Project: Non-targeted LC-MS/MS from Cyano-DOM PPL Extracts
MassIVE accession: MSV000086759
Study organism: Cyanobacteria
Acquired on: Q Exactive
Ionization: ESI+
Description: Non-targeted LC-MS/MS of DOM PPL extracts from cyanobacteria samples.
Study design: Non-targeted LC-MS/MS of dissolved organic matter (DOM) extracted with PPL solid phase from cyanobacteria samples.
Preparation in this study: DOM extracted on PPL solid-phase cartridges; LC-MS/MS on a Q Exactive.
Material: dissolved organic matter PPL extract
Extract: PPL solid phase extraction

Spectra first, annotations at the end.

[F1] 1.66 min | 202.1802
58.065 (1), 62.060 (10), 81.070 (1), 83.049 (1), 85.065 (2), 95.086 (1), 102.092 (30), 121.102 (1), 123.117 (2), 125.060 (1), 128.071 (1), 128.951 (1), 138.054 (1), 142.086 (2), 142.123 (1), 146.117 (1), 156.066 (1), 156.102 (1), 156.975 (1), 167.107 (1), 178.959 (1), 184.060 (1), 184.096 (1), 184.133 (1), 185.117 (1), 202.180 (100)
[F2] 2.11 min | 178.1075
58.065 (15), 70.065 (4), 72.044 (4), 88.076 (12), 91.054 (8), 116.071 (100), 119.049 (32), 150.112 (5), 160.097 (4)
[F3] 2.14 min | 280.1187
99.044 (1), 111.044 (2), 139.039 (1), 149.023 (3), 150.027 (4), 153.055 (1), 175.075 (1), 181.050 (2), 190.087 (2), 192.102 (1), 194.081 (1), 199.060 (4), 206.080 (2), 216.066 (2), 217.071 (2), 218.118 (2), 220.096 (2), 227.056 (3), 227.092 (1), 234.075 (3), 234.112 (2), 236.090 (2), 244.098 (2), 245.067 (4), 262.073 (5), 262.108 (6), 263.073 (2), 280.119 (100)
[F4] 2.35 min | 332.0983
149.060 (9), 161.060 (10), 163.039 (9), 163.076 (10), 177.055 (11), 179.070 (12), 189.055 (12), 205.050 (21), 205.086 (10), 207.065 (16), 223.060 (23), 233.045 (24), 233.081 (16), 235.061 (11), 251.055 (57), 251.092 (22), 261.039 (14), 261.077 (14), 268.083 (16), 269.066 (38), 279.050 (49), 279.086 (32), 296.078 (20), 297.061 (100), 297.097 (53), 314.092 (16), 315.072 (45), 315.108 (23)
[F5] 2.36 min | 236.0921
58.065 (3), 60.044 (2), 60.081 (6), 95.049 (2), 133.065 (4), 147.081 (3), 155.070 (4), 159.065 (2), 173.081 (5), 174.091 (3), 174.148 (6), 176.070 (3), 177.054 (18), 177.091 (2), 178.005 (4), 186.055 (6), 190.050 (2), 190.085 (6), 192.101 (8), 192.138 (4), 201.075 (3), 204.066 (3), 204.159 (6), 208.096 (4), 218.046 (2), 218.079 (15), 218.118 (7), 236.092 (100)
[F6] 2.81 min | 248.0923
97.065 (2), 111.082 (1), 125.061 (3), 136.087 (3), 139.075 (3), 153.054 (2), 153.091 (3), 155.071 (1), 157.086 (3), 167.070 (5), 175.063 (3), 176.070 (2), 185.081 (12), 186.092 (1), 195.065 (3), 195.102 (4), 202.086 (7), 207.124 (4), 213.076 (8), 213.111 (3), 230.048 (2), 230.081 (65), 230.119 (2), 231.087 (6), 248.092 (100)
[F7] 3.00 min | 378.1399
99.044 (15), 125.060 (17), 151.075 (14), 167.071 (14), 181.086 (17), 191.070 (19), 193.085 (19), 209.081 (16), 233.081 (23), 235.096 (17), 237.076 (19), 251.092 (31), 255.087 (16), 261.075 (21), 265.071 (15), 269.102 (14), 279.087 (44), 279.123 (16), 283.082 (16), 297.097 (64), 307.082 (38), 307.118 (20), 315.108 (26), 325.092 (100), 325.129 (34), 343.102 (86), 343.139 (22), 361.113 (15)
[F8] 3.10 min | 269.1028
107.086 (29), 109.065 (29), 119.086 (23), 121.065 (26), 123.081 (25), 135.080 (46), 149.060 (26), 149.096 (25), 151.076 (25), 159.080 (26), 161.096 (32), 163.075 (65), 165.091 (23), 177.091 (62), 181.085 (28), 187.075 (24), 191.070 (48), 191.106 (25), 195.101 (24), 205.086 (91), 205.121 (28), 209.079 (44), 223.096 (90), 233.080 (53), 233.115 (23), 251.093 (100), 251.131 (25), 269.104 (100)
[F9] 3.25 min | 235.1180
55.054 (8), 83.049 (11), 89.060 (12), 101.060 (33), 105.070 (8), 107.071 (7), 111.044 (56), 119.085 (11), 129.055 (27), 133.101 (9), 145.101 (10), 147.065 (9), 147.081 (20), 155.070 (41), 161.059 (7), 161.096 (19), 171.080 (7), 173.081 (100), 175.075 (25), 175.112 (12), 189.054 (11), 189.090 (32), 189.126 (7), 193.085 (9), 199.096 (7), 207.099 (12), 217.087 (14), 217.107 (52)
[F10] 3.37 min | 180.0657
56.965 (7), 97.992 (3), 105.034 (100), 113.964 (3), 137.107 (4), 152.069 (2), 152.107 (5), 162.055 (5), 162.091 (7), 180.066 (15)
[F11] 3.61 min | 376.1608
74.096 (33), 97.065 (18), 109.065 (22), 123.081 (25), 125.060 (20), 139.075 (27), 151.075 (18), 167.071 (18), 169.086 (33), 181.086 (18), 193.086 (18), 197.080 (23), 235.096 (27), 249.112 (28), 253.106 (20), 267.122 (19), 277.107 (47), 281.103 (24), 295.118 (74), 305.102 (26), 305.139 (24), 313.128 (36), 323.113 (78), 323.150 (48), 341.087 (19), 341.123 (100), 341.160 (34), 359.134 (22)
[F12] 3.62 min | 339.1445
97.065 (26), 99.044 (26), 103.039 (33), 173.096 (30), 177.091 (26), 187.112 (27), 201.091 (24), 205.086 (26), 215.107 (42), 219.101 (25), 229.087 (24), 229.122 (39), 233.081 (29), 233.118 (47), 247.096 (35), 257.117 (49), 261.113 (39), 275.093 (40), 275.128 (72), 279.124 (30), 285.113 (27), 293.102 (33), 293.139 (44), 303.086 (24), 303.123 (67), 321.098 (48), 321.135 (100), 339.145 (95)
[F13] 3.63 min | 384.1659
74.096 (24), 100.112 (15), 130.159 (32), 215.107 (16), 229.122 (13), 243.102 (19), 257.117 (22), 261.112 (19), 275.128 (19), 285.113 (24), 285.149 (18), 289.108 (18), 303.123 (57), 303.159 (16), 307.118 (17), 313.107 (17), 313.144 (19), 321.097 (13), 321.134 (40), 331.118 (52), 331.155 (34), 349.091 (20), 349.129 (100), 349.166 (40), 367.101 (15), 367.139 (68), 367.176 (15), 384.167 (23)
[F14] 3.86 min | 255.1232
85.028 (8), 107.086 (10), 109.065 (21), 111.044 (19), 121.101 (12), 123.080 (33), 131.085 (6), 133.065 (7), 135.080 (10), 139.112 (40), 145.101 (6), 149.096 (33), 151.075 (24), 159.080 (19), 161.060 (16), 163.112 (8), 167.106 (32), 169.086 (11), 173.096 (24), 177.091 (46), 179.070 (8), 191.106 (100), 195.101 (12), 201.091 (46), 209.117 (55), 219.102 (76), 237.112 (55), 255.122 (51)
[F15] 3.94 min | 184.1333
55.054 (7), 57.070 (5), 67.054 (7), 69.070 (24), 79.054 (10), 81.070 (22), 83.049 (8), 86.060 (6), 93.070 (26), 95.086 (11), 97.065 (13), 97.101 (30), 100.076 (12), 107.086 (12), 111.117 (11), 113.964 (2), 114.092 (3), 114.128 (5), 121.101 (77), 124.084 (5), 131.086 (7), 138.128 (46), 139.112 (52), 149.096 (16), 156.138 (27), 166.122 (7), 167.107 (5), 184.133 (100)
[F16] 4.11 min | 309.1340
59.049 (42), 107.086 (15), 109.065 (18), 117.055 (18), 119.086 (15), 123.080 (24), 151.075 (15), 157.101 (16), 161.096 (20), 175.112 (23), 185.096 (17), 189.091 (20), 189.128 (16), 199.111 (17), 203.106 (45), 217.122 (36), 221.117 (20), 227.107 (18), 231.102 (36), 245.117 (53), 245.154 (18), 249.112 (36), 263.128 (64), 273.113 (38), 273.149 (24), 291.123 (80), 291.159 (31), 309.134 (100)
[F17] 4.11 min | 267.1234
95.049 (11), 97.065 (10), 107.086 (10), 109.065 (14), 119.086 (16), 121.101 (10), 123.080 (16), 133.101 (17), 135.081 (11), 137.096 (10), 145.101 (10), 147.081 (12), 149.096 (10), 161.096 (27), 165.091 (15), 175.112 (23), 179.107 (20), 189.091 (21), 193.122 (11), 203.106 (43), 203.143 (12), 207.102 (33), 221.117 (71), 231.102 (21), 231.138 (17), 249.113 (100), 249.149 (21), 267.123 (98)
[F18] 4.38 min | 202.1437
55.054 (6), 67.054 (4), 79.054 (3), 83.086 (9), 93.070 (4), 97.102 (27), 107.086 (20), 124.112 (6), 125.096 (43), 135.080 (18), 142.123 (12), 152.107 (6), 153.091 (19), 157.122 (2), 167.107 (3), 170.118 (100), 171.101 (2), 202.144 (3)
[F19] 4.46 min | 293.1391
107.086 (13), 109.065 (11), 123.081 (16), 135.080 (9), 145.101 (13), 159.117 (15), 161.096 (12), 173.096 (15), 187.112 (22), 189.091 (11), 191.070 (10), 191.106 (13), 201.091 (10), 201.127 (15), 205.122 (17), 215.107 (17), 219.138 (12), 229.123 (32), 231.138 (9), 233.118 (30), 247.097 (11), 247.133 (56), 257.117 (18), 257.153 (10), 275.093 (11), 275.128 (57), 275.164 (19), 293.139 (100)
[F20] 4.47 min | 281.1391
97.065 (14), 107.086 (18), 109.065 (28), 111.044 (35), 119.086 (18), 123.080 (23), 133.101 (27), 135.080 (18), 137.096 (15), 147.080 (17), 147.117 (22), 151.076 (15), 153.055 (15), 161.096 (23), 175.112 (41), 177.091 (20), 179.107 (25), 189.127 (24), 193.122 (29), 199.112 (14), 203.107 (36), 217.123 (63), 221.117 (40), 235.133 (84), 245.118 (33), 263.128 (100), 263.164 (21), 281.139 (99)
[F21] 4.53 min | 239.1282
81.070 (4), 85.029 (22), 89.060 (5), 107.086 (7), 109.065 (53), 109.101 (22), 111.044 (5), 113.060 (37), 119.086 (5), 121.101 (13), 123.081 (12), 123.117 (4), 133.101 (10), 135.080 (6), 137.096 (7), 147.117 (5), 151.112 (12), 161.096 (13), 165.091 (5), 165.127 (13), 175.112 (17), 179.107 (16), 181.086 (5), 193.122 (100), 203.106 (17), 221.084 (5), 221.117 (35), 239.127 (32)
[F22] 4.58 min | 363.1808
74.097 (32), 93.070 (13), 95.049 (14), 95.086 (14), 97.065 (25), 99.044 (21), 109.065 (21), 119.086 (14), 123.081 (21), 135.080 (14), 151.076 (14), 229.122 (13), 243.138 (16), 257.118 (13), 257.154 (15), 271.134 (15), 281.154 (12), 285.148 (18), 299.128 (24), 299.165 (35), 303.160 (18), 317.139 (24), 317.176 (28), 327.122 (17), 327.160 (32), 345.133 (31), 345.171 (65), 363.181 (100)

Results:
F1 (202.1802): Formula C11H23NO2, ion [M+H]+. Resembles 4-Hydroxy-1-(2-hydroxyethyl)-2,2,6,6-tetramethylpiperidine (CC1(C)CC(O)CC(C)(C)N1CCO) but not peak for peak; possibly an isomer.
Peak assignments: 62.060: C2H8NO+; 81.070: C6H9+; 85.065: C5H9O+; 102.092: C5H12NO+; 123.117: C9H15+; 146.117: C7H16NO2+; 202.180: C11H24NO2+ precursor
F2 (178.1075): Ion C7H16NO4+, likely [M+H]+ of C7H15NO4; structure open.
Ranked candidates for C7H15NO4 [M+H]+: 2-(2-hydroxyethoxy)ethyl (2S)-2-aminopropanoate, CC(N)C(=O)OCCOCCO: 0.06; 2-[2-(2-hydroxyethoxy)ethylamino]propanoic acid, CC(NCCOCCO)C(=O)O: 0.04; something else: 0.90
Peak assignments: 58.065: C3H8N+; 70.065: C4H8N+; 88.076: C4H10NO+; 116.071: C5H10NO2+; 150.112: C6H16NO3+
F3 (280.1187): The ion is C14H18NO5+.
Peak assignments: 99.044: C5H7O2+; 111.044: C6H7O2+; 139.039: C7H7O3+; 149.023: C8H5O3+; 153.055: C8H9O3+; 175.075: C11H11O2+; 181.050: C9H9O4+; 190.087: C11H12NO2+; 192.102: C11H14NO2+; 194.081: C10H12NO3+; 199.060: C9H11O5+; 206.080: C11H12NO3+; 216.066: C12H10NO3+; 218.118: C13H16NO2+; 220.096: C12H14NO3+; 227.092: C11H15O5+; 234.075: C12H12NO4+; 234.112: C13H16NO3+; 244.098: C14H14NO3+; 262.108: C14H16NO4+; 280.119: C14H18NO5+ precursor
F4 (332.0983): The ion is C13H18NO9+. Confidence 0.91.
Peak assignments: 149.060: C9H9O2+; 161.060: C10H9O2+; 163.039: C9H7O3+; 163.076: C10H11O2+; 177.055: C10H9O3+; 179.070: C10H11O3+; 189.055: C11H9O3+; 205.050: C11H9O4+; 205.086: C12H13O3+; 207.065: C11H11O4+; 223.060: C11H11O5+; 233.045: C12H9O5+; 235.061: C12H11O5+; 251.055: C12H11O6+; 261.039: C13H9O6+; 268.083: C12H14NO6+; 269.066: C12H13O7+; 279.050: C13H11O7+; 296.078: C13H14NO7+; 297.061: C13H13O8+; 315.072: C13H15O9+
F5 (236.0921): The ion is C12H14NO4+.
Peak assignments: 58.065: C3H8N+; 60.044: C2H6NO+; 95.049: C6H7O+; 133.065: C9H9O+; 147.081: C10H11O+; 155.070: C8H11O3+; 159.065: C7H11O4+; 174.091: C11H12NO+; 176.070: C10H10NO2+; 177.054: C10H9O3+; 177.091: C11H13O2+; 186.055: C11H8NO2+; 190.050: C10H8NO3+; 190.085: C11H12NO2+; 192.101: C11H14NO2+; 204.066: C11H10NO3+; 208.096: C11H14NO3+; 236.092: C12H14NO4+ precursor
F6 (248.0923): Ion C13H14NO4+, likely [M+H]+ of C13H13NO4; structure open.
Peak assignments: 125.061: C7H9O2+; 139.075: C8H11O2+; 167.070: C9H11O3+; 195.065: C10H11O4+; 202.086: C12H12NO2+; 230.081: C13H12NO3+; 248.092: C13H14NO4+ precursor
F7 (378.1399): Ion C15H24NO10+, likely [M+NH4]+ of C15H20O10; structure open. Confidence 0.99.
Peak assignments: 99.044: C5H7O2+; 125.060: C7H9O2+; 151.075: C9H11O2+; 167.071: C9H11O3+; 181.086: C10H13O3+; 191.070: C11H11O3+; 193.085: C11H13O3+; 209.081: C11H13O4+; 233.081: C13H13O4+; 235.096: C13H15O4+; 237.076: C12H13O5+; 251.092: C13H15O5+; 255.087: C12H15O6+; 261.075: C14H13O5+; 265.071: C13H13O6+; 269.102: C13H17O6+; 279.087: C14H15O6+; 283.082: C13H15O7+; 297.097: C14H17O7+; 307.082: C15H15O7+; 315.108: C14H19O8+; 325.092: C15H17O8+; 343.102: C15H19O9+; 361.113: C15H21O10+
F8 (269.1028): The ion is C13H17O6+. Confidence 1.00.
Peak assignments: 107.086: C8H11+; 109.065: C7H9O+; 119.086: C9H11+; 121.065: C8H9O+; 123.081: C8H11O+; 135.080: C9H11O+; 149.060: C9H9O2+; 149.096: C10H13O+; 151.076: C9H11O2+; 159.080: C11H11O+; 161.096: C11H13O+; 163.075: C10H11O2+; 165.091: C10H13O2+; 177.091: C11H13O2+; 181.085: C10H13O3+; 187.075: C12H11O2+; 191.070: C11H11O3+; 191.106: C12H15O2+; 195.101: C11H15O3+; 205.086: C12H13O3+; 209.079: C11H13O4+; 223.096: C12H15O4+; 233.080: C13H13O4+; 251.093: C13H15O5+; 269.104: C13H17O6+ precursor
F9 (235.1180): Ion C10H19O6+, likely [M+H]+ of C10H18O6; structure open. Confidence 0.95.
Ranked candidates for C10H18O6 [M+H]+: 6-[2-(2-hydroxyethoxy)ethoxy]-6-oxohexanoic acid, O=C(O)CCCCC(=O)OCCOCCO: 0.10; bis(2-hydroxyethyl) hexanedioate, O=C(CCCCC(=O)OCCO)OCCO: 0.04; something else: 0.86
Peak assignments: 55.054: C4H7+; 83.049: C5H7O+; 89.060: C4H9O2+; 101.060: C5H9O2+; 105.070: C8H9+; 107.071: C4H11O3+; 111.044: C6H7O2+; 119.085: C9H11+; 129.055: C6H9O3+; 147.065: C6H11O4+; 155.070: C8H11O3+; 173.081: C8H13O4+; 199.096: C10H15O4+; 217.107: C10H17O5+
F10 (180.0657): The ion is C9H10NO3+. Likely class: Benzene and substituted derivatives.
Peak assignments: 105.034: C7H5O+; 162.055: C9H8NO2+; 180.066: C9H10NO3+ precursor
F11 (376.1608): The ion is C16H26NO9+. Confidence 1.00.
Peak assignments: 97.065: C6H9O+; 109.065: C7H9O+; 123.081: C8H11O+; 125.060: C7H9O2+; 139.075: C8H11O2+; 151.075: C9H11O2+; 167.071: C9H11O3+; 169.086: C9H13O3+; 181.086: C10H13O3+; 193.086: C11H13O3+; 197.080: C10H13O4+; 235.096: C13H15O4+; 249.112: C14H17O4+; 253.106: C13H17O5+; 267.122: C14H19O5+; 277.107: C15H17O5+; 281.103: C14H17O6+; 295.118: C15H19O6+; 305.102: C16H17O6+; 313.128: C15H21O7+; 323.113: C16H19O7+; 341.123: C16H21O8+; 359.134: C16H23O9+
F12 (339.1445): Ion C17H23O7+, likely [M+H]+ of C17H22O7; structure open. Confidence 0.91.
Peak assignments: 97.065: C6H9O+; 99.044: C5H7O2+; 103.039: C4H7O3+; 173.096: C12H13O+; 177.091: C11H13O2+; 187.112: C13H15O+; 201.091: C13H13O2+; 205.086: C12H13O3+; 215.107: C14H15O2+; 219.101: C13H15O3+; 229.087: C14H13O3+; 229.122: C15H17O2+; 233.081: C13H13O4+; 233.118: C14H17O3+; 247.096: C14H15O4+; 257.117: C16H17O3+; 261.113: C15H17O4+; 275.093: C15H15O5+; 275.128: C16H19O4+; 279.124: C15H19O5+; 285.113: C17H17O4+; 293.102: C15H17O6+; 293.139: C16H21O5+; 303.123: C17H19O5+; 321.135: C17H21O6+; 339.145: C17H23O7+ precursor
F13 (384.1659): The ion is C18H26NO8+. Confidence 1.00.
Peak assignments: 215.107: C14H15O2+; 229.122: C15H17O2+; 243.102: C15H15O3+; 257.117: C16H17O3+; 261.112: C15H17O4+; 275.128: C16H19O4+; 285.113: C17H17O4+; 289.108: C16H17O5+; 303.123: C17H19O5+; 307.118: C16H19O6+; 313.107: C18H17O5+; 321.097: C16H17O7+; 321.134: C17H21O6+; 331.118: C18H19O6+; 349.129: C18H21O7+; 367.139: C18H23O8+; 384.167: C18H26NO8+ precursor
F14 (255.1232): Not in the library, but it fragments like 7,8-dihydroxy-3,5,7-trimethyl-8,8a-dihydro-1H-isochromen-6(7H)-one (CC1=CC2=C(C)C(=O)C(C)(O)C(O)C2CO1) offset by +30.0106 = +CH2O. That gives C13H18O5 ([M+H]+). The formula is firmer than the structure.
Peak assignments: 107.086: C8H11+; 109.065: C7H9O+; 123.080: C8H11O+; 131.085: C10H11+; 133.065: C9H9O+; 135.080: C9H11O+; 139.112: C9H15O+; 149.096: C10H13O+; 151.075: C9H11O2+; 159.080: C11H11O+; 161.060: C10H9O2+; 163.112: C11H15O+; 167.106: C10H15O2+; 173.096: C12H13O+; 177.091: C11H13O2+; 179.070: C10H11O3+; 191.106: C12H15O2+; 195.101: C11H15O3+; 209.117: C12H17O3+; 219.102: C13H15O3+; 237.112: C13H17O4+; 255.122: C13H19O5+ precursor
F15 (184.1333): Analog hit: Sebacic acid | O=C(O)CCCCCCCCC(=O)O | [M+H-H2O]+ | delta -0.9840 | +HN -O. That gives C10H18NO2+. The scaffold is a hypothesis.
Peak assignments: 67.054: C5H7+; 69.070: C5H9+; 79.054: C6H7+; 81.070: C6H9+; 83.049: C5H7O+; 93.070: C7H9+; 95.086: C7H11+; 97.065: C6H9O+; 97.101: C7H13+; 107.086: C8H11+; 111.117: C8H15+; 121.101: C9H13+; 131.086: C10H11+; 138.128: C9H16N+; 139.112: C9H15O+; 149.096: C10H13O+; 156.138: C9H18NO+; 166.122: C10H16NO+; 167.107: C10H15O2+; 184.133: C10H18NO2+ precursor
F16 (309.1340): The ion is C16H21O6+. Confidence 1.00.
Peak assignments: 59.049: C3H7O+; 107.086: C8H11+; 109.065: C7H9O+; 117.055: C5H9O3+; 119.086: C9H11+; 123.080: C8H11O+; 151.075: C9H11O2+; 157.101: C12H13+; 161.096: C11H13O+; 175.112: C12H15O+; 185.096: C13H13O+; 189.091: C12H13O2+; 189.128: C13H17O+; 199.111: C14H15O+; 203.106: C13H15O2+; 217.122: C14H17O2+; 221.117: C13H17O3+; 227.107: C15H15O2+; 231.102: C14H15O3+; 245.117: C15H17O3+; 249.112: C14H17O4+; 263.128: C15H19O4+; 273.113: C16H17O4+; 291.123: C16H19O5+; 309.134: C16H21O6+ precursor
F17 (267.1234): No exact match. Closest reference: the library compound, CC(C(=O)O)=C1CCC2(C)CCC(=O)C(C)C2C1=O ([M+H]+ 265.1434), shifted by +1.9793 (+O -CH2). Ion C14H19O5+, neutral C14H18O5. The scaffold is a hypothesis.
Peak assignments: 95.049: C6H7O+; 97.065: C6H9O+; 107.086: C8H11+; 109.065: C7H9O+; 119.086: C9H11+; 121.101: C9H13+; 123.080: C8H11O+; 133.101: C10H13+; 135.081: C9H11O+; 137.096: C9H13O+; 145.101: C11H13+; 147.081: C10H11O+; 149.096: C10H13O+; 161.096: C11H13O+; 165.091: C10H13O2+; 175.112: C12H15O+; 179.107: C11H15O2+; 193.122: C12H17O2+; 203.106: C13H15O2+; 207.102: C12H15O3+; 221.117: C13H17O3+; 231.102: C14H15O3+; 249.113: C14H17O4+; 267.123: C14H19O5+ precursor
F18 (202.1437): The ion is C10H20NO3+. Likely class: Fatty Acyls. Confidence 1.00.
Peak assignments: 55.054: C4H7+; 83.086: C6H11+; 97.102: C7H13+; 107.086: C8H11+; 124.112: C8H14N+; 125.096: C8H13O+; 135.080: C9H11O+; 142.123: C8H16NO+; 152.107: C9H14NO+; 153.091: C9H13O2+; 170.118: C9H16NO2+; 202.144: C10H20NO3+ precursor
F19 (293.1391): The ion is C16H21O5+.
Peak assignments: 107.086: C8H11+; 109.065: C7H9O+; 123.081: C8H11O+; 135.080: C9H11O+; 145.101: C11H13+; 159.117: C12H15+; 161.096: C11H13O+; 173.096: C12H13O+; 187.112: C13H15O+; 189.091: C12H13O2+; 191.070: C11H11O3+; 191.106: C12H15O2+; 201.091: C13H13O2+; 201.127: C14H17O+; 205.122: C13H17O2+; 215.107: C14H15O2+; 219.138: C14H19O2+; 229.123: C15H17O2+; 231.138: C15H19O2+; 233.118: C14H17O3+; 247.097: C14H15O4+; 247.133: C15H19O3+; 257.117: C16H17O3+; 275.128: C16H19O4+; 293.139: C16H21O5+ precursor
F20 (281.1391): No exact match. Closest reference: Terrecyclic Acid, C=C1C(=O)CC2C3CCC(C(=O)O)C12CC3(C)C ([M+H]+ 249.1485), shifted by +31.9898 (+O2). Likely C15H20O5, observed as [M+H]+. The formula is firmer than the structure.
Peak assignments: 107.086: C8H11+; 109.065: C7H9O+; 119.086: C9H11+; 123.080: C8H11O+; 133.101: C10H13+; 147.080: C10H11O+; 147.117: C11H15+; 151.076: C9H11O2+; 161.096: C11H13O+; 175.112: C12H15O+; 177.091: C11H13O2+; 179.107: C11H15O2+; 189.127: C13H17O+; 193.122: C12H17O2+; 203.107: C13H15O2+; 217.123: C14H17O2+; 221.117: C13H17O3+; 235.133: C14H19O3+; 245.118: C15H17O3+; 263.128: C15H19O4+; 281.139: C15H21O5+ precursor
F21 (239.1282): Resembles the [M+H]+ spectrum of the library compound (CC(C(=O)O)=C1CCC2(C)CCC(=O)C(C)C2C1=O, m/z 265.1434); the precursor differs by -C2H2. Ion C13H19O4+, neutral C13H18O4. Treat the relationship as a lead only.
Peak assignments: 81.070: C6H9+; 107.086: C8H11+; 109.065: C7H9O+; 109.101: C8H13+; 119.086: C9H11+; 121.101: C9H13+; 123.081: C8H11O+; 123.117: C9H15+; 133.101: C10H13+; 135.080: C9H11O+; 137.096: C9H13O+; 147.117: C11H15+; 151.112: C10H15O+; 161.096: C11H13O+; 165.091: C10H13O2+; 165.127: C11H17O+; 175.112: C12H15O+; 179.107: C11H15O2+; 193.122: C12H17O2+; 203.106: C13H15O2+; 221.117: C13H17O3+; 239.127: C13H19O4+ precursor
F22 (363.1808): Ion C20H27O6+, likely [M+H]+ of C20H26O6; structure open. Confidence 0.91.
Peak assignments: 93.070: C7H9+; 95.049: C6H7O+; 95.086: C7H11+; 97.065: C6H9O+; 99.044: C5H7O2+; 109.065: C7H9O+; 119.086: C9H11+; 123.081: C8H11O+; 135.080: C9H11O+; 151.076: C9H11O2+; 229.122: C15H17O2+; 243.138: C16H19O2+; 257.118: C16H17O3+; 257.154: C17H21O2+; 271.134: C17H19O3+; 281.154: C19H21O2+; 285.148: C18H21O3+; 299.128: C18H19O4+; 299.165: C19H23O3+; 303.160: C18H23O4+; 317.139: C18H21O5+; 317.176: C19H25O4+; 327.160: C20H23O4+; 345.171: C20H25O5+; 363.181: C20H27O6+ precursor
